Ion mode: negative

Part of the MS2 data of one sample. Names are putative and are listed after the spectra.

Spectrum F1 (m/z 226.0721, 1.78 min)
66.0351   5 "C4H4N- loss of C6H8O5";
71.0139   5 "C3H3O2- loss of C7H9NO3";
94.0300   38 "C5H4NO- loss of C5H8O4";
108.0457   100 "C6H6NO- loss of C4H6O4";
116.0508   6 "C8H6N- loss of C2H6O5";
122.0613   2;
124.0404   7 "C6H6NO2- loss of C4H6O3";
124.0770   4 "C7H10NO- loss of C3H2O4";
134.0614   42 "C8H8NO- loss of C2H4O4";
136.0773   5 "C8H10NO- loss of C2H2O4";
138.0563   33 "C7H8NO2- loss of C3H4O3";
152.0720   75 "C8H10NO2- loss of C2H2O3";
164.0719   91 "C9H10NO2- loss of CH2O3";
181.0720   15;
182.0465   32 "C8H8NO4- loss of C2H4O";
182.0822   24 "C9H12NO3- loss of CO2";
196.0618   26 "C9H10NO4- loss of CH2O";
202.0788   33;
203.0825   6;
208.0618   21 "C10H10NO4- loss of H2O";
226.0725   100 "C10H12NO5- precursor"
Spectrum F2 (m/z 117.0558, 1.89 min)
71.0503   8 "C4H7O- loss of CH2O2";
72.0091   59;
73.0295   60 "C3H5O2- loss of C2H4O";
74.0248   41;
87.0452   94 "C4H7O2- loss of CH2O";
99.0087   6;
117.0558   100 "C5H9O3- precursor"
Spectrum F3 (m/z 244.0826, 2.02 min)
61.9884   100;
87.0088   66 "C3H3O3- loss of C7H11NO3";
96.0455   48 "C5H6NO- loss of C5H8O5";
108.0455   52 "C6H6NO- loss of C4H8O5";
118.0510   54 "C4H8NO3- loss of C6H6O3";
126.0560   38 "C6H8NO2- loss of C4H6O4";
138.0561   51 "C7H8NO2- loss of C3H6O4";
152.0353   40 "C7H6NO3- loss of C3H8O3";
156.0666   41 "C7H10NO3- loss of C3H4O3";
164.0352   40 "C8H6NO3- loss of C2H8O3";
200.0569   43 "C8H10NO5- loss of C2H4O";
200.0925   40 "C9H14NO4- loss of CO2";
202.0788   89;
244.0822   67 "C10H14NO6- precursor"
Spectrum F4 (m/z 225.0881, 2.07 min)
94.0298   25 "C5H4NO- loss of C5H9NO3";
108.0455   57 "C6H6NO- loss of C4H7NO3";
134.0612   22 "C8H8NO- loss of C2H5NO3";
137.0720   57 "C7H9N2O- loss of C3H4O3";
138.0561   100 "C7H8NO2- loss of C3H5NO2";
152.0717   35 "C8H10NO2- loss of C2H3NO2";
163.0876   62 "C9H11N2O- loss of CH2O3";
164.0716   50 "C9H10NO2- loss of CH3NO2";
181.0980   22 "C9H13N2O2- loss of CO2";
182.0457   27 "C8H8NO4- loss of C2H5N";
225.0874   80 "C10H13N2O4- precursor"
Spectrum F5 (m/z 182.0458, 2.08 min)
59.0139   12 "C2H3O2- loss of C6H5NO2";
71.0139   9 "C3H3O2- loss of C5H5NO2";
89.0244   9 "C3H5O3- loss of C5H3NO";
90.0278   10;
96.0455   100 "C5H6NO- loss of C3H2O3";
96.9601   10;
101.0243   8 "C4H5O3- loss of C4H3NO";
102.0278   15;
108.0456   62 "C6H6NO- loss of C2H2O3";
138.0561   72 "C7H8NO2- loss of CO2";
164.0646   8;
182.0457   42 "C8H8NO4- precursor"
Spectrum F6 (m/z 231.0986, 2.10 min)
58.0299   70 "C2H4NO- loss of C7H11NO4";
88.0405   61 "C3H6NO2- loss of C6H9NO3";
130.0511   100 "C5H8NO3- loss of C4H7NO2"
Spectrum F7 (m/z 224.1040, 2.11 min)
66.0350   41 "C4H4N- loss of C6H10N2O3";
136.0767   32 "C8H10NO- loss of C2H4N2O2";
136.0884   100 "C7H10N3- loss of C3H4O3";
138.1037   41 "C7H12N3- loss of C3H2O3";
162.1037   77 "C9H12N3- loss of CH2O3";
180.0669   85 "C9H10NO3- loss of CH4N2";
180.0810   30;
180.1139   91 "C9H14N3O- loss of CO2";
202.0788   25;
224.1041   85 "C10H14N3O3- precursor"
Spectrum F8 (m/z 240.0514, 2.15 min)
59.0139   16 "C2H3O2- loss of C8H7NO4";
82.0662   36;
94.0298   12 "C5H4NO- loss of C5H6O5";
95.0138   13 "C5H3O2- loss of C5H7NO4";
97.0660   14;
108.0455   13 "C6H6NO- loss of C4H4O5";
124.0768   38 "C7H10NO- loss of C3O5";
125.0607   17 "C7H9O2- loss of C3HNO4";
134.0612   13 "C8H8NO- loss of C2H2O5";
152.0717   100 "C8H10NO2- loss of C2O4";
196.0614   67 "C9H10NO4- loss of CO2";
202.0788   22;
240.0517   39 "C10H10NO6- precursor"
Spectrum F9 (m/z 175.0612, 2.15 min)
72.9931   77 "C2HO3- loss of C5H10O2";
85.0659   46 "C5H9O- loss of C2H2O4";
87.0088   54 "C3H3O3- loss of C4H8O2";
175.0616   100 "C7H11O5- precursor"
Spectrum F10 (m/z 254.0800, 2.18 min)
71.0503   15 "C4H7O- loss of C5H10ClNO4";
88.0404   74 "C3H6NO2- loss of C6H11ClO3";
146.0823   50 "C6H12NO3- loss of C3H5ClO2";
202.0788   24;
218.1034   100 "C9H16NO5- loss of HCl"
Spectrum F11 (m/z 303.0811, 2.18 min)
61.9884   100;
88.0404   51 "C3H6NO2-";
146.0822   26 "C6H12NO3- loss of C3H4NNaO5";
202.0788   19;
218.1033   39;
303.0808   34 "C9H16N2NaO8- precursor"
Spectrum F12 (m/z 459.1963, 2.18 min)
88.0404   100 "C3H6NO2-";
146.0823   64 "C6H12NO3-";
218.1033   79 "C9H16NO5-";
459.1957   78 "C18H32N2NaO10- precursor"
Spectrum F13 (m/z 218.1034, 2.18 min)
88.0404   100 "C3H6NO2- loss of C6H10O3";
139.0401   18 "C7H7O3- loss of C2H9NO2";
146.0822   38 "C6H12NO3- loss of C3H4O2";
218.1033   100 "C9H16NO5- precursor"
Spectrum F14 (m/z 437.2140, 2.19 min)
88.0404   21 "C3H6NO2-";
146.0822   9 "C6H12NO3-";
202.0788   18;
218.1034   100 "C9H16NO5-"
Spectrum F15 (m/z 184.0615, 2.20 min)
98.0248   62 "C4H4NO2- loss of C4H6O2";
140.0717   10 "C7H10NO2- loss of CO2";
154.0510   80 "C7H8NO3- loss of CH2O";
184.0615   100 "C8H10NO4- precursor"
Spectrum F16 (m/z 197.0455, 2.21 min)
57.0347   52 "C3H5O- loss of C6H4O4";
71.0139   26 "C3H3O2- loss of C6H6O3";
80.9652   88;
81.0346   98 "C5H5O- loss of C4H4O4";
113.0245   100 "C5H5O3- loss of C4H4O2";
122.9759   32;
125.0246   63 "C6H5O3- loss of C3H4O2";
134.9759   20;
151.0613   31;
162.8392   31;
197.0454   57 "C9H9O5- precursor"
Spectrum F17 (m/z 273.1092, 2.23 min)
74.0248   11 "C2H4NO2- loss of C9H13NO4";
110.0249   18 "C5H4NO2- loss of C6H13NO4";
118.0512   38 "C4H8NO3- loss of C7H9NO3";
141.0671   17 "C6H9N2O2- loss of C5H8O4";
154.0149   13 "C6H4NO4- loss of C5H13NO2";
157.0985   10 "C7H13N2O2- loss of C4H4O4";
167.0827   10 "C8H11N2O2- loss of C3H6O4";
172.0618   12 "C7H10NO4- loss of C4H7NO2";
185.0934   21 "C8H13N2O3- loss of C3H4O3";
202.0788   12;
211.1090   22 "C10H15N2O3- loss of CH2O3";
229.1193   27 "C10H17N2O4- loss of CO2";
273.1092   100 "C11H17N2O6- precursor"
Spectrum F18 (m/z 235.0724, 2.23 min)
133.0406   81 "C7H5N2O- loss of C4H6O3";
147.0563   77 "C8H7N2O- loss of C3H4O3";
173.0718   74 "C10H9N2O- loss of CH2O3";
191.0462   100 "C9H7N2O3- loss of C2H4O";
235.0724   88 "C11H11N2O4- precursor"
Spectrum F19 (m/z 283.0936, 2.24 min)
74.0248   69 "C2H4NO2-";
108.0455   10 "C6H6NO- loss of C6H9NO5";
118.0510   20 "C4H8NO3- loss of C8H7NO3";
120.0456   9 "C7H6NO- loss of C5H9NO5";
165.0669   10 "C8H9N2O2- loss of C4H6O4";
182.0458   15 "C8H8NO4- loss of C4H7NO2";
202.0788   19;
239.0673   68 "C10H11N2O5- loss of C2H4O";
283.0936   100 "C12H15N2O6- precursor"
Spectrum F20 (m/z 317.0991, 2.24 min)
74.0247   12 "C2H4NO2-";
87.0088   7 "C3H3O3-";
100.0405   6 "C4H6NO2-";
110.0249   21 "C5H4NO2-";
111.0566   10 "C5H7N2O-";
118.0510   49 "C4H8NO3- loss of C8H9NO5";
141.0671   21 "C6H9N2O2- loss of C6H8O6";
154.0146   16 "C6H4NO4- loss of C6H13NO4";
154.0509   9 "C7H8NO3- loss of C5H9NO5";
155.0827   8 "C7H11N2O2- loss of C5H6O6";
167.0826   14 "C8H11N2O2- loss of C4H6O6";
172.0616   16 "C7H10NO4- loss of C5H7NO4";
185.0931   26 "C8H13N2O3- loss of C4H4O5";
198.0407   17 "C8H8NO5- loss of C4H9NO3";
202.0788   22;
211.1088   25 "C10H15N2O3- loss of C2H2O5";
229.0836   8 "C9H13N2O5- loss of C3H4O3";
229.1194   30 "C10H17N2O4- loss of C2O4";
273.1092   100 "C11H17N2O6- loss of CO2";
317.0984   28 "C12H17N2O8- precursor"
Spectrum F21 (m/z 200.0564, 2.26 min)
70.0300   24 "C3H4NO- loss of C5H6O4";
71.0140   12 "C3H3O2- loss of C5H7NO3";
82.0663   13 "C5H8N- loss of C3H2O5";
85.0296   31 "C4H5O2- loss of C4H5NO3";
94.0664   12 "C6H8N- loss of C2H2O5";
126.0563   54 "C6H8NO2- loss of C2H2O3";
128.0719   23 "C6H10NO2- loss of C2O3";
138.0563   19 "C7H8NO2- loss of CH2O3";
156.0669   100 "C7H10NO3- loss of CO2";
200.0568   32 "C8H10NO5- precursor"
Spectrum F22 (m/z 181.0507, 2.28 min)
44.9983   8 "CHO2- loss of C8H8O2";
55.0191   12 "C3H3O- loss of C6H6O3";
57.0348   6 "C3H5O- loss of C6H4O3";
58.0061   3;
59.0140   96 "C2H3O2- loss of C7H6O2";
69.0347   3;
71.0140   100 "C3H3O2- loss of C6H6O2";
72.9930   5 "C2HO3- loss of C7H8O";
73.0295   19 "C3H5O2- loss of C6H4O2";
80.9653   4;
83.0139   9 "C4H3O2- loss of C5H6O2";
85.0296   18 "C4H5O2- loss of C5H4O2";
87.0089   3;
89.0245   56 "C3H5O3- loss of C6H4O";
93.0347   13 "C6H5O- loss of C3H4O3";
97.0298   4 "C5H5O2- loss of C4H4O2";
101.0246   63 "C4H5O3- loss of C5H4O";
113.0246   6 "C5H5O3- loss of C4H4O";
115.0403   3;
119.0350   8;
119.0508   3;
131.0348   6 "C5H7O4- loss of C4H2";
135.0454   6 "C8H7O2- loss of CH2O2";
137.0244   8 "C7H5O3- loss of C2H4O";
163.0403   4;
163.0613   13;
181.0518   5 "C9H9O4- precursor"

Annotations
F1 (226.0721): Composition C10H12NO5-; not identified further.
F2 (117.0558): Composition C5H9O3-; not identified further. Confidence 1.00.
F3 (244.0826): Composition C10H14NO6-; not identified further. Class: Carboxylic acids and derivatives.
F4 (225.0881): Likely formula C10H14N2O4 ([M-H]-, ion C10H13N2O4-). Confidence 0.94.
Chance of each structure for C10H14N2O4 [M-H]-: Porphobilinogen, NCc1[nH]cc(CCC(=O)O)c1CC(=O)O 0.13 | CC(O)C1C(=O)N2C(C(=O)O)=C(CN)CC12 (in silico) 0.03 | other 0.84
F5 (182.0458): Composition C8H8NO4-; not identified further.
F6 (231.0986): Likely formula C9H16N2O5 ([M-H]-, ion C9H15N2O5-).
F7 (224.1040): Likely formula C10H15N3O3 ([M-H]-, ion C10H14N3O3-). Confidence 0.74.
F8 (240.0514): Composition C10H10NO6-; not identified further. Confidence 1.00.
F9 (175.0612): Composition C7H11O5-; not identified further. Confidence 1.00.
F10 (254.0800): pantothenic acid, CC(C)(CO)C(O)C(=O)NCCC(=O)O; C9H17NO5, [M+Cl]-. No standard was run. Class: Organooxygen compounds. Confidence 0.96.
Chance of each structure for C9H17NO5 [M+Cl]-: pantothenic acid, CC(C)(CO)C(O)C(=O)NCCC(=O)O 0.96 | other 0.04
F11 (303.0811): Composition C9H16N2NaO8-; not identified further. This ion alone may not settle the call. Confidence 0.94.
F12 (459.1963): Composition C18H32N2NaO10-; not identified further. This ion alone may not settle the call. Confidence 0.95.
F13 (218.1034): Likely formula C9H17NO5 ([M-H]-, ion C9H16NO5-). Class: Carboxylic acids and derivatives.
Chance of each structure for C9H17NO5 [M-H]-: pantothenic acid, CC(C)(CO)C(O)C(=O)NCCC(=O)O 0.41 | other 0.59
F14 (437.2140): Composition C18H33N2O10-; not identified further. Class: Organooxygen compounds. Confidence 1.00.
F15 (184.0615): Likely formula C8H11NO4 ([M-H]-, ion C8H10NO4-). Confidence 0.94.
Chance of each structure for C8H11NO4 [M-H]-: 3-(4,4-dimethyl-5-oxo-1,2-oxazol-3-yl)propanoic acid, CC1(C)C(=O)ON=C1CCC(=O)O 0.17 | other 0.83
F16 (197.0455): Likely formula C9H10O5 ([M-H]-, ion C9H9O5-).
Chance of each structure for C9H10O5 [M-H]-: ethyl 4-hydroxy-6-methyl-2-oxopyran-3-carboxylate, CCOC(=O)c1c(O)cc(C)oc1=O 0.23 | (3,5-dihydroxyphenyl) 2-hydroxypropanoate, CC(O)C(=O)Oc1cc(O)cc(O)c1 0.23 | 3-hydroxy-1-(2,4,6-trihydroxyphenyl)propan-1-one, O=C(CCO)c1c(O)cc(O)cc1O 0.06 | ethyl (5E)-5-ethylidene-4-hydroxy-2-oxofuran-3-carboxylate, CC=C1OC(=O)C(C(=O)OCC)=C1O 0.05 | 4-hydroxy-3-(2-methoxyacetyl)-6-methylpyran-2-one, COCC(=O)c1c(O)cc(C)oc1=O 0.04 | other 0.39
F17 (273.1092): Composition C11H17N2O6-; not identified further. Class: Carboxylic acids and derivatives. May be an in-source fragment of F20.
F18 (235.0724): Likely formula C11H12N2O4 ([M-H]-, ion C11H11N2O4-).
F19 (283.0936): Composition C12H15N2O6-; not identified further. Class: Carboxylic acids and derivatives. Confidence 1.00.
F20 (317.0991): Likely formula C12H18N2O8 ([M-H]-, ion C12H17N2O8-). Class: Carboxylic acids and derivatives. Confidence 0.96.
Chance of each structure for C12H18N2O8 [M-H]-: CC(O)C(NC(=O)C=CC(=O)NC(C(=O)O)C(C)O)C(=O)O 0.19 | other 0.81
F21 (200.0564): Likely formula C8H11NO5 ([M-H]-, ion C8H10NO5-). Class: Carboxylic acids and derivatives. Confidence 0.96.
F22 (181.0507): Composition C9H9O4-; not identified further. Possibly formed in the source.
